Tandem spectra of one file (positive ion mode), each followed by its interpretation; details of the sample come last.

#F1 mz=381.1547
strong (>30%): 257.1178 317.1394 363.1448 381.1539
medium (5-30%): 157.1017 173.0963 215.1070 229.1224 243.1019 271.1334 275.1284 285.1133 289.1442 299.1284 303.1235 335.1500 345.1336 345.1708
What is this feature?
The ion is C19H25O8+. It comes off at 5.6 min.
Assigned peaks: 157.1017 C12H13+; 173.0963 C12H13O+; 215.1070 C14H15O2+; 229.1224 C15H17O2+; 243.1019 C15H15O3+; 257.1178 C16H17O3+; 271.1334 C17H19O3+; 275.1284 C16H19O4+; 285.1133 C17H17O4+ (loss of C2H8O4); 289.1442 C17H21O4+ (loss of C2H4O4); 299.1284 C18H19O4+ (loss of CH6O4); 303.1235 C17H19O5+ (loss of C2H6O3); 317.1394 C18H21O5+ (loss of CH2O2 + H2O); 335.1500 C18H23O6+ (loss of CH2O2); 345.1336 C19H21O6+ (loss of 2 H2O); 363.1448 C19H23O7+ (loss of H2O); 381.1539 C19H25O8+ precursor

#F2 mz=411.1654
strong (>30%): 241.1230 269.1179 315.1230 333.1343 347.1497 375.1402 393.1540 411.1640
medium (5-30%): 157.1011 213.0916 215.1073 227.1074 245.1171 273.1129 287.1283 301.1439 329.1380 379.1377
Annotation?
The ion is C20H27O9+. It comes off at 5.6 min.
Assigned peaks: 157.1011 C12H13+; 213.0916 C14H13O2+; 215.1073 C14H15O2+; 227.1074 C15H15O2+; 241.1230 C16H17O2+; 245.1171 C15H17O3+; 269.1179 C17H17O3+; 273.1129 C16H17O4+; 287.1283 C17H19O4+; 301.1439 C18H21O4+; 315.1230 C18H19O5+ (loss of C2H8O4); 329.1380 C19H21O5+ (loss of CH6O4); 333.1343 C18H21O6+ (loss of C2H6O3); 347.1497 C19H23O6+ (loss of CH2O2 + H2O); 393.1540 C20H25O8+ (loss of H2O); 411.1640 C20H27O9+ precursor

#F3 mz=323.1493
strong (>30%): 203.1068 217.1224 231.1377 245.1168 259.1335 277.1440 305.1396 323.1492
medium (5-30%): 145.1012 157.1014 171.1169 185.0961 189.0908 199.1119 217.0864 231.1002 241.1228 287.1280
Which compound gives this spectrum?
The ion is C17H23O6+. It comes off at 5.6 min.
Assigned peaks: 145.1012 C11H13+; 157.1014 C12H13+; 171.1169 C13H15+; 185.0961 C13H13O+; 189.0908 C12H13O2+; 199.1119 C14H15O+; 203.1068 C13H15O2+; 217.0864 C13H13O3+; 217.1224 C14H17O2+; 231.1377 C15H19O2+ (loss of C2H4O4); 241.1228 C16H17O2+ (loss of CH6O4); 245.1168 C15H17O3+ (loss of C2H6O3); 259.1335 C16H19O3+ (loss of CH2O2 + H2O); 277.1440 C16H21O4+ (loss of CH2O2); 287.1280 C17H19O4+ (loss of 2 H2O); 305.1396 C17H21O5+ (loss of H2O); 323.1492 C17H23O6+ precursor

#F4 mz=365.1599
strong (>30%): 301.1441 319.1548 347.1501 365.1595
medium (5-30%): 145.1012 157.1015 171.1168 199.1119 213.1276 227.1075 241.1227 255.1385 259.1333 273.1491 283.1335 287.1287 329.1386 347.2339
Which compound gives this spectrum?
The ion is C19H25O7+. It comes off at 5.6 min.
Assigned peaks: 145.1012 C11H13+; 157.1015 C12H13+; 171.1168 C13H15+; 199.1119 C14H15O+; 213.1276 C15H17O+; 227.1075 C15H15O2+; 241.1227 C16H17O2+; 255.1385 C17H19O2+; 259.1333 C16H19O3+; 273.1491 C17H21O3+ (loss of C2H4O4); 283.1335 C18H19O3+ (loss of CH6O4); 287.1287 C17H19O4+ (loss of C2H6O3); 301.1441 C18H21O4+ (loss of CH2O2 + H2O); 319.1548 C18H23O5+ (loss of CH2O2); 329.1386 C19H21O5+ (loss of 2 H2O); 347.1501 C19H23O6+ (loss of H2O); 365.1595 C19H25O7+ precursor

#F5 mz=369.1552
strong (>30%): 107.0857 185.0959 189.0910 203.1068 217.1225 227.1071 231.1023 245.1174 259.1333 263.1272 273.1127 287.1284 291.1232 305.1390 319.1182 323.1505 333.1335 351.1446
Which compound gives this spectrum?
No confident match or formula. It comes off at 5.6 min.

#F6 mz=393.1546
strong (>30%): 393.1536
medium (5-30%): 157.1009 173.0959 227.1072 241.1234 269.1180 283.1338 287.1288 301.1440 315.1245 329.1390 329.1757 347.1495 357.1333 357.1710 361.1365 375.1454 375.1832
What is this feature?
The ion is C20H25O8+. It comes off at 5.6 min.
Assigned peaks: 157.1009 C12H13+; 173.0959 C12H13O+; 227.1072 C15H15O2+; 241.1234 C16H17O2+; 269.1180 C17H17O3+; 283.1338 C18H19O3+; 287.1288 C17H19O4+; 301.1440 C18H21O4+ (loss of C2H4O4); 329.1390 C19H21O5+ (loss of CH2O2 + H2O); 347.1495 C19H23O6+ (loss of CH2O2); 357.1333 C20H21O6+ (loss of 2 H2O); 375.1454 C20H23O7+ (loss of H2O); 393.1536 C20H25O8+ precursor

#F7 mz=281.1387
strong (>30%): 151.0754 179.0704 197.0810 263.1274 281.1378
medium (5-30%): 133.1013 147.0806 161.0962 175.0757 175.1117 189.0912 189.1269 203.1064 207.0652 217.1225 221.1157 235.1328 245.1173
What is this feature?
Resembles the [M+H]+ spectrum of Terrecyclic Acid (C=C1C(=O)CC2C3CCC(C(=O)O)C12CC3(C)C, m/z 249.1485); the precursor differs by +O2. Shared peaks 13, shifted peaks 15. That gives C15H20O5 ([M+H]+). The link is tentative. It comes off at 5.7 min.
Assigned peaks: 133.1013 C10H13+; 147.0806 C10H11O+; 151.0754 C9H11O2+; 161.0962 C11H13O+; 175.0757 C11H11O2+; 175.1117 C12H15O+; 179.0704 C10H11O3+; 189.0912 C12H13O2+ (loss of C3H8O3); 189.1269 C13H17O+ (loss of C2H4O4); 197.0810 C10H13O4+ (loss of C5H8O); 203.1064 C13H15O2+ (loss of C2H6O3); 207.0652 C11H11O4+ (loss of C4H10O); 217.1225 C14H17O2+ (loss of CH2O2 + H2O); 235.1328 C14H19O3+ (loss of CH2O2); 245.1173 C15H17O3+ (loss of 2 H2O); 263.1274 C15H19O4+ (loss of H2O); 281.1378 C15H21O5+ precursor

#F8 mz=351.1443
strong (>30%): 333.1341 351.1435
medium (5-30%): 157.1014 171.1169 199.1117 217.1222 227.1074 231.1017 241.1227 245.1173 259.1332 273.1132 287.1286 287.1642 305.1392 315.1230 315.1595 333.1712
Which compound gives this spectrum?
The ion is C18H23O7+. It comes off at 5.7 min.
Assigned peaks: 157.1014 C12H13+; 171.1169 C13H15+; 199.1117 C14H15O+; 217.1222 C14H17O2+; 227.1074 C15H15O2+; 231.1017 C14H15O3+; 241.1227 C16H17O2+; 245.1173 C15H17O3+; 259.1332 C16H19O3+ (loss of C2H4O4); 273.1132 C16H17O4+ (loss of C2H6O3); 287.1286 C17H19O4+ (loss of CH2O2 + H2O); 305.1392 C17H21O5+ (loss of CH2O2); 315.1230 C18H19O5+ (loss of 2 H2O); 333.1341 C18H21O6+ (loss of H2O); 351.1435 C18H23O7+ precursor

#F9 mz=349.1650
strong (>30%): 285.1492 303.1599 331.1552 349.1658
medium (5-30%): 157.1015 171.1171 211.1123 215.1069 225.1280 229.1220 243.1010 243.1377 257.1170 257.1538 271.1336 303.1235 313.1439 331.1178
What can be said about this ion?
The ion is C19H25O6+. It comes off at 5.7 min.
Assigned peaks: 157.1015 C12H13+; 171.1171 C13H15+; 211.1123 C15H15O+; 215.1069 C14H15O2+; 225.1280 C16H17O+; 229.1220 C15H17O2+; 243.1010 C15H15O3+; 243.1377 C16H19O2+; 257.1170 C16H17O3+ (loss of C3H8O3); 257.1538 C17H21O2+ (loss of C2H4O4); 271.1336 C17H19O3+ (loss of C2H6O3); 285.1492 C18H21O3+ (loss of CH2O2 + H2O); 303.1235 C17H19O5+ (loss of C2H6O); 303.1599 C18H23O4+ (loss of CH2O2); 313.1439 C19H21O4+ (loss of 2 H2O); 331.1552 C19H23O5+ (loss of H2O); 349.1658 C19H25O6+ precursor

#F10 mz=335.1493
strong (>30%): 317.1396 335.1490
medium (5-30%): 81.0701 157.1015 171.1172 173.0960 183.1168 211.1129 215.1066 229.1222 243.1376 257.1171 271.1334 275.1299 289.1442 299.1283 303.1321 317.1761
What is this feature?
The ion is C18H23O6+. It comes off at 5.7 min.
Assigned peaks: 81.0701 C6H9+; 157.1015 C12H13+; 171.1172 C13H15+; 173.0960 C12H13O+; 183.1168 C14H15+; 211.1129 C15H15O+; 215.1066 C14H15O2+; 229.1222 C15H17O2+; 243.1376 C16H19O2+ (loss of C2H4O4); 257.1171 C16H17O3+ (loss of C2H6O3); 271.1334 C17H19O3+ (loss of CH2O2 + H2O); 289.1442 C17H21O4+ (loss of CH2O2); 299.1283 C18H19O4+ (loss of 2 H2O); 317.1396 C18H21O5+ (loss of H2O); 335.1490 C18H23O6+ precursor

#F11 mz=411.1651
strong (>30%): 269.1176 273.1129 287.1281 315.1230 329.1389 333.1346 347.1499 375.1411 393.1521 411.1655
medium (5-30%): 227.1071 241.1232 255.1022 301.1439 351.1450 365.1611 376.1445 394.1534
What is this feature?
Ion C20H27O9+, likely [M+H]+ of C20H26O9; structure open. It comes off at 5.7 min.
Assigned peaks: 227.1071 C15H15O2+; 241.1232 C16H17O2+; 269.1176 C17H17O3+; 273.1129 C16H17O4+; 287.1281 C17H19O4+; 301.1439 C18H21O4+; 315.1230 C18H19O5+ (loss of C2H8O4); 329.1389 C19H21O5+ (loss of CH6O4); 333.1346 C18H21O6+ (loss of C2H6O3); 347.1499 C19H23O6+ (loss of CH2O2 + H2O); 351.1450 C18H23O7+ (loss of C2H4O2); 365.1611 C19H25O7+ (loss of CH2O2); 411.1655 C20H27O9+ precursor

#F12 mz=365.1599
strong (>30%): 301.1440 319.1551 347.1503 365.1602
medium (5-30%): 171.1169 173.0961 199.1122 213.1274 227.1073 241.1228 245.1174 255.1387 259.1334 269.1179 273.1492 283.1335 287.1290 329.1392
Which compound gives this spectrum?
The ion is C19H25O7+. It comes off at 5.7 min.
Assigned peaks: 171.1169 C13H15+; 173.0961 C12H13O+; 199.1122 C14H15O+; 213.1274 C15H17O+; 227.1073 C15H15O2+; 241.1228 C16H17O2+; 245.1174 C15H17O3+; 255.1387 C17H19O2+; 259.1334 C16H19O3+; 269.1179 C17H17O3+ (loss of C2H8O4); 273.1492 C17H21O3+ (loss of C2H4O4); 283.1335 C18H19O3+ (loss of CH6O4); 287.1290 C17H19O4+ (loss of C2H6O3); 301.1440 C18H21O4+ (loss of CH2O2 + H2O); 319.1551 C18H23O5+ (loss of CH2O2); 329.1392 C19H21O5+ (loss of 2 H2O); 347.1503 C19H23O6+ (loss of H2O); 365.1602 C19H25O7+ precursor

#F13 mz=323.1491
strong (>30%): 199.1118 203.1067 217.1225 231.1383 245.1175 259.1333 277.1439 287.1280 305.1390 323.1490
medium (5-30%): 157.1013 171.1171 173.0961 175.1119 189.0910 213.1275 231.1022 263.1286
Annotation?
The ion is C17H23O6+. It comes off at 5.7 min.
Assigned peaks: 157.1013 C12H13+; 171.1171 C13H15+; 173.0961 C12H13O+; 175.1119 C12H15O+; 189.0910 C12H13O2+; 199.1118 C14H15O+; 203.1067 C13H15O2+; 213.1275 C15H17O+; 217.1225 C14H17O2+; 231.1022 C14H15O3+ (loss of C3H8O3); 231.1383 C15H19O2+ (loss of C2H4O4); 245.1175 C15H17O3+ (loss of C2H6O3); 259.1333 C16H19O3+ (loss of CH2O2 + H2O); 263.1286 C15H19O4+ (loss of C2H4O2); 277.1439 C16H21O4+ (loss of CH2O2); 287.1280 C17H19O4+ (loss of 2 H2O); 305.1390 C17H21O5+ (loss of H2O); 323.1490 C17H23O6+ precursor

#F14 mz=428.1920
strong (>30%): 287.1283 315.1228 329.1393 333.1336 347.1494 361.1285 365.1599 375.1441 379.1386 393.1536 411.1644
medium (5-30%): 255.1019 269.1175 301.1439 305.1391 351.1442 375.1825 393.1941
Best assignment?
Ion C20H30NO9+, likely [M+NH4]+ of C20H26O9; structure open. It comes off at 5.7 min.
Assigned peaks: 269.1175 C17H17O3+; 287.1283 C17H19O4+; 301.1439 C18H21O4+; 305.1391 C17H21O5+; 315.1228 C18H19O5+; 329.1393 C19H21O5+ (loss of CH9NO4); 333.1336 C18H21O6+ (loss of C2H9NO3); 347.1494 C19H23O6+ (loss of CH7NO3); 351.1442 C18H23O7+ (loss of C2H7NO2); 361.1285 C19H21O7+ (loss of CH9NO2); 365.1599 C19H25O7+ (loss of CH5NO2); 375.1441 C20H23O7+ (loss of 2 H2O + NH3); 379.1386 C19H23O8+ (loss of CH7NO); 393.1536 C20H25O8+ (loss of H2O + NH3); 411.1644 C20H27O9+ (loss of NH3)

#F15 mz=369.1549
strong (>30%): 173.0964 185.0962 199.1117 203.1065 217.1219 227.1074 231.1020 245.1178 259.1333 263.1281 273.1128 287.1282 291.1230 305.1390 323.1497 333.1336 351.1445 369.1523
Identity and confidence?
No confident match or formula. It comes off at 5.7 min.

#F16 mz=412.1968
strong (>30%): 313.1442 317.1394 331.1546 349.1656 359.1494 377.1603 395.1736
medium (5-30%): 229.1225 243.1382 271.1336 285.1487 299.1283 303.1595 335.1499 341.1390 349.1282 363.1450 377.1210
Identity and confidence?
Ion C20H30NO8+, likely [M+NH4]+ of C20H26O8; structure open. It comes off at 5.7 min.
Assigned peaks: 229.1225 C15H17O2+; 243.1382 C16H19O2+; 271.1336 C17H19O3+; 285.1487 C18H21O3+; 299.1283 C18H19O4+; 303.1595 C18H23O4+; 313.1442 C19H21O4+ (loss of CH9NO4); 317.1394 C18H21O5+ (loss of C2H9NO3); 331.1546 C19H23O5+ (loss of CH7NO3); 335.1499 C18H23O6+ (loss of C2H7NO2); 341.1390 C20H21O5+ (loss of H9NO3); 349.1282 C18H21O7+ (loss of C2H9NO); 349.1656 C19H25O6+ (loss of CH5NO2); 359.1494 C20H23O6+ (loss of 2 H2O + NH3); 363.1450 C19H23O7+ (loss of CH7NO); 377.1603 C20H25O7+ (loss of H2O + NH3)

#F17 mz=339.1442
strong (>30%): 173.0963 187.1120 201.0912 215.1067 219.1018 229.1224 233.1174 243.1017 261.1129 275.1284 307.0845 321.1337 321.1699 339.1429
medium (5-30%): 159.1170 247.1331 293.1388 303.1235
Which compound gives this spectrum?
Ion C17H23O7+, likely [M+H]+ of C17H22O7; structure open. It comes off at 5.7 min.
Assigned peaks: 159.1170 C12H15+; 173.0963 C12H13O+; 187.1120 C13H15O+; 201.0912 C13H13O2+; 215.1067 C14H15O2+; 219.1018 C13H15O3+; 229.1224 C15H17O2+; 233.1174 C14H17O3+; 243.1017 C15H15O3+ (loss of C2H8O4); 247.1331 C15H19O3+ (loss of C2H4O4); 261.1129 C15H17O4+ (loss of C2H6O3); 275.1284 C16H19O4+ (loss of CH2O2 + H2O); 293.1388 C16H21O5+ (loss of CH2O2); 303.1235 C17H19O5+ (loss of 2 H2O); 321.1337 C17H21O6+ (loss of H2O); 339.1429 C17H23O7+ precursor

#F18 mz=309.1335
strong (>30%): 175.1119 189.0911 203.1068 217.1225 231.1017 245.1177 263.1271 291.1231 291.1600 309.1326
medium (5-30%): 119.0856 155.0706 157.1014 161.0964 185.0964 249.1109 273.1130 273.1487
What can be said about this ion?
The ion is C16H21O6+. It comes off at 5.7 min.
Assigned peaks: 119.0856 C9H11+; 155.0706 C8H11O3+; 157.1014 C12H13+; 161.0964 C11H13O+; 175.1119 C12H15O+; 185.0964 C13H13O+; 189.0911 C12H13O2+; 203.1068 C13H15O2+; 217.1225 C14H17O2+ (loss of C2H4O4); 231.1017 C14H15O3+ (loss of C2H6O3); 245.1177 C15H17O3+ (loss of CH2O2 + H2O); 273.1130 C16H17O4+ (loss of 2 H2O); 291.1231 C16H19O5+ (loss of H2O); 309.1326 C16H21O6+ precursor

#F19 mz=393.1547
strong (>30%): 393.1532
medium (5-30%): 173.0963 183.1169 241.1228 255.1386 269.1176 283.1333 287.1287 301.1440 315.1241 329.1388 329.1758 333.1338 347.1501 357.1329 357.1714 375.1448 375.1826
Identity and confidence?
The ion is C20H25O8+. It comes off at 5.7 min.
Assigned peaks: 173.0963 C12H13O+; 183.1169 C14H15+; 241.1228 C16H17O2+; 255.1386 C17H19O2+; 269.1176 C17H17O3+; 283.1333 C18H19O3+; 287.1287 C17H19O4+; 301.1440 C18H21O4+ (loss of C2H4O4); 315.1241 C18H19O5+ (loss of C2H6O3); 329.1388 C19H21O5+ (loss of CH2O2 + H2O); 333.1338 C18H21O6+ (loss of C2H4O2); 347.1501 C19H23O6+ (loss of CH2O2); 357.1329 C20H21O6+ (loss of 2 H2O); 375.1448 C20H23O7+ (loss of H2O); 393.1532 C20H25O8+ precursor

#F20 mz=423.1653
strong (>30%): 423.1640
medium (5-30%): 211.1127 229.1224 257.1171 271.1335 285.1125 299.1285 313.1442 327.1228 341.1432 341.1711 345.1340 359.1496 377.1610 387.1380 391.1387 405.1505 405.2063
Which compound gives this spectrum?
Ion C21H27O9+, likely [M+H]+ of C21H26O9; structure open. It comes off at 5.7 min.
Assigned peaks: 211.1127 C15H15O+; 229.1224 C15H17O2+; 257.1171 C16H17O3+; 271.1335 C17H19O3+; 285.1125 C17H17O4+; 299.1285 C18H19O4+; 313.1442 C19H21O4+; 327.1228 C19H19O5+ (loss of C2H8O4); 345.1340 C19H21O6+ (loss of C2H6O3); 359.1496 C20H23O6+ (loss of CH2O2 + H2O); 377.1610 C20H25O7+ (loss of CH2O2); 391.1387 C20H23O8+ (loss of CH4O); 423.1640 C21H27O9+ precursor

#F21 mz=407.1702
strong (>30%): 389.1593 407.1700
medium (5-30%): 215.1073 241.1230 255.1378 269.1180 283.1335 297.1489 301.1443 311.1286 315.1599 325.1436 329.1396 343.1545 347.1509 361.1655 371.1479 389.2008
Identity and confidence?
Ion C21H27O8+, likely [M+H]+ of C21H26O8; structure open. It comes off at 5.8 min.
Assigned peaks: 215.1073 C14H15O2+; 241.1230 C16H17O2+; 255.1378 C17H19O2+; 269.1180 C17H17O3+; 283.1335 C18H19O3+; 297.1489 C19H21O3+; 301.1443 C18H21O4+; 311.1286 C19H19O4+ (loss of C2H8O4); 315.1599 C19H23O4+ (loss of C2H4O4); 325.1436 C20H21O4+ (loss of CH6O4); 329.1396 C19H21O5+ (loss of C2H6O3); 343.1545 C20H23O5+ (loss of CH2O2 + H2O); 361.1655 C20H25O6+ (loss of CH2O2); 389.1593 C21H25O7+ (loss of H2O); 407.1700 C21H27O8+ precursor

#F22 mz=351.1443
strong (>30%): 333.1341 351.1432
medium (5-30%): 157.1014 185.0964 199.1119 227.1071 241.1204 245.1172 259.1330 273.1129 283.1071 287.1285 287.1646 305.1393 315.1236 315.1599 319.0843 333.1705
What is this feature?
The ion is C18H23O7+. It comes off at 5.8 min.
Assigned peaks: 157.1014 C12H13+; 185.0964 C13H13O+; 199.1119 C14H15O+; 227.1071 C15H15O2+; 245.1172 C15H17O3+; 259.1330 C16H19O3+ (loss of C2H4O4); 273.1129 C16H17O4+ (loss of C2H6O3); 287.1285 C17H19O4+ (loss of CH2O2 + H2O); 305.1393 C17H21O5+ (loss of CH2O2); 315.1236 C18H19O5+ (loss of 2 H2O); 333.1341 C18H21O6+ (loss of H2O); 351.1432 C18H23O7+ precursor

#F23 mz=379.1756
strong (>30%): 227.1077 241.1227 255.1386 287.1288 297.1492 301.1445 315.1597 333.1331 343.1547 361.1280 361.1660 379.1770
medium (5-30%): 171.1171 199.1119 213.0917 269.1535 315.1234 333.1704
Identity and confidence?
Ion C20H27O7+, likely [M+H]+ of C20H26O7; structure open. It comes off at 5.8 min.
Assigned peaks: 171.1171 C13H15+; 199.1119 C14H15O+; 213.0917 C14H13O2+; 227.1077 C15H15O2+; 241.1227 C16H17O2+; 255.1386 C17H19O2+; 269.1535 C18H21O2+; 287.1288 C17H19O4+ (loss of C3H8O3); 297.1492 C19H21O3+ (loss of CH6O4); 301.1445 C18H21O4+ (loss of C2H6O3); 315.1234 C18H19O5+ (loss of C2H8O2); 315.1597 C19H23O4+ (loss of CH2O2 + H2O); 333.1331 C18H21O6+ (loss of C2H6O); 333.1704 C19H25O5+ (loss of CH2O2); 343.1547 C20H23O5+ (loss of 2 H2O); 361.1660 C20H25O6+ (loss of H2O); 379.1770 C20H27O7+ precursor

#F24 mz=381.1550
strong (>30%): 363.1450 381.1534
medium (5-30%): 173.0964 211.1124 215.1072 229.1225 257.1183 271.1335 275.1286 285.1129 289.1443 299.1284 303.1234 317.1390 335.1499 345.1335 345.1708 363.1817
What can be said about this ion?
The ion is C19H25O8+. It comes off at 5.8 min.
Assigned peaks: 173.0964 C12H13O+; 211.1124 C15H15O+; 215.1072 C14H15O2+; 229.1225 C15H17O2+; 257.1183 C16H17O3+; 271.1335 C17H19O3+; 275.1286 C16H19O4+; 285.1129 C17H17O4+ (loss of C2H8O4); 289.1443 C17H21O4+ (loss of C2H4O4); 299.1284 C18H19O4+ (loss of CH6O4); 303.1234 C17H19O5+ (loss of C2H6O3); 317.1390 C18H21O5+ (loss of CH2O2 + H2O); 335.1499 C18H23O6+ (loss of CH2O2); 345.1335 C19H21O6+ (loss of 2 H2O); 363.1450 C19H23O7+ (loss of H2O); 381.1534 C19H25O8+ precursor

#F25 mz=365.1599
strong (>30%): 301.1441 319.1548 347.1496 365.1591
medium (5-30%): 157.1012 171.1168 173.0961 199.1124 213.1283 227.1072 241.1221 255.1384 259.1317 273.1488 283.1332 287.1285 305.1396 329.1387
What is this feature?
The ion is C19H25O7+. It comes off at 5.8 min.
Assigned peaks: 157.1012 C12H13+; 171.1168 C13H15+; 173.0961 C12H13O+; 199.1124 C14H15O+; 213.1283 C15H17O+; 227.1072 C15H15O2+; 241.1221 C16H17O2+; 255.1384 C17H19O2+; 273.1488 C17H21O3+ (loss of C2H4O4); 283.1332 C18H19O3+ (loss of CH6O4); 287.1285 C17H19O4+ (loss of C2H6O3); 301.1441 C18H21O4+ (loss of CH2O2 + H2O); 305.1396 C17H21O5+ (loss of C2H4O2); 319.1548 C18H23O5+ (loss of CH2O2); 329.1387 C19H21O5+ (loss of 2 H2O); 347.1496 C19H23O6+ (loss of H2O); 365.1591 C19H25O7+ precursor

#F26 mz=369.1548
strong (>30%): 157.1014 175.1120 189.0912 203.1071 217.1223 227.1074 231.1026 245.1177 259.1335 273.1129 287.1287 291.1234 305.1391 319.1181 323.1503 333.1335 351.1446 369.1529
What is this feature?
Ion C18H25O8+, likely [M+H]+ of C18H24O8; structure open. It comes off at 5.8 min.
Assigned peaks: 157.1014 C12H13+; 175.1120 C12H15O+; 189.0912 C12H13O2+; 203.1071 C13H15O2+; 217.1223 C14H17O2+; 227.1074 C15H15O2+; 231.1026 C14H15O3+; 245.1177 C15H17O3+; 259.1335 C16H19O3+; 273.1129 C16H17O4+ (loss of C2H8O4); 287.1287 C17H19O4+ (loss of CH6O4); 291.1234 C16H19O5+ (loss of C2H6O3); 305.1391 C17H21O5+ (loss of CH2O2 + H2O); 319.1181 C17H19O6+ (loss of CH6O2); 323.1503 C17H23O6+ (loss of CH2O2); 333.1335 C18H21O6+ (loss of 2 H2O); 351.1446 C18H23O7+ (loss of H2O); 369.1529 C18H25O8+ precursor

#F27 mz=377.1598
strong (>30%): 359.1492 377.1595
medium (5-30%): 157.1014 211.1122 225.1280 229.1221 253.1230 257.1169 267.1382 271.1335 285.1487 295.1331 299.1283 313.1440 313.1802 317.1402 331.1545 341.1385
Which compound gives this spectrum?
The ion is C20H25O7+. It comes off at 5.8 min.
Assigned peaks: 157.1014 C12H13+; 211.1122 C15H15O+; 225.1280 C16H17O+; 229.1221 C15H17O2+; 253.1230 C17H17O2+; 257.1169 C16H17O3+; 267.1382 C18H19O2+; 271.1335 C17H19O3+; 285.1487 C18H21O3+ (loss of C2H4O4); 295.1331 C19H19O3+ (loss of CH6O4); 299.1283 C18H19O4+ (loss of C2H6O3); 313.1440 C19H21O4+ (loss of CH2O2 + H2O); 331.1545 C19H23O5+ (loss of CH2O2); 341.1385 C20H21O5+ (loss of 2 H2O); 359.1492 C20H23O6+ (loss of H2O); 377.1595 C20H25O7+ precursor

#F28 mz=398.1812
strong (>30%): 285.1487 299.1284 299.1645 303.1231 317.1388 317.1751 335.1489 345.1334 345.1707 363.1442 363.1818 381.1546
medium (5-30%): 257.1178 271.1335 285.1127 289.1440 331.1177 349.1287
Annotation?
Ion C19H28NO8+, likely [M+NH4]+ of C19H24O8; structure open. It comes off at 5.8 min.
Assigned peaks: 257.1178 C16H17O3+; 271.1335 C17H19O3+; 285.1127 C17H17O4+; 285.1487 C18H21O3+; 289.1440 C17H21O4+; 299.1284 C18H19O4+ (loss of CH9NO4); 303.1231 C17H19O5+ (loss of C2H9NO3); 317.1388 C18H21O5+ (loss of CH7NO3); 331.1177 C18H19O6+ (loss of CH9NO2); 335.1489 C18H23O6+ (loss of CH5NO2); 345.1334 C19H21O6+ (loss of 2 H2O + NH3); 349.1287 C18H21O7+ (loss of CH7NO); 363.1442 C19H23O7+ (loss of H2O + NH3); 381.1546 C19H25O8+ (loss of NH3)

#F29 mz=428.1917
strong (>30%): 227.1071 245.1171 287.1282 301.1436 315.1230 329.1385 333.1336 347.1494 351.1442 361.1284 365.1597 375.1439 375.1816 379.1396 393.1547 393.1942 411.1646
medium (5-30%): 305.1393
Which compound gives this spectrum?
Ion C20H30NO9+, likely [M+NH4]+ of C20H26O9; structure open. It comes off at 5.8 min.
Assigned peaks: 227.1071 C15H15O2+; 245.1171 C15H17O3+; 287.1282 C17H19O4+; 301.1436 C18H21O4+; 305.1393 C17H21O5+; 315.1230 C18H19O5+; 329.1385 C19H21O5+ (loss of CH9NO4); 333.1336 C18H21O6+ (loss of C2H9NO3); 347.1494 C19H23O6+ (loss of CH7NO3); 351.1442 C18H23O7+ (loss of C2H7NO2); 361.1284 C19H21O7+ (loss of CH9NO2); 365.1597 C19H25O7+ (loss of CH5NO2); 375.1439 C20H23O7+ (loss of 2 H2O + NH3); 379.1396 C19H23O8+ (loss of CH7NO); 393.1547 C20H25O8+ (loss of H2O + NH3); 411.1646 C20H27O9+ (loss of NH3)

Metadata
Source given for the study: environmental samples
Instrument: Q Exactive
Method: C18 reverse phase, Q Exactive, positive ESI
Extract: solid phase extraction (PPL), methanol
Material: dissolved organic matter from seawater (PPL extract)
Title: Lab ETNP 2017 and 2018
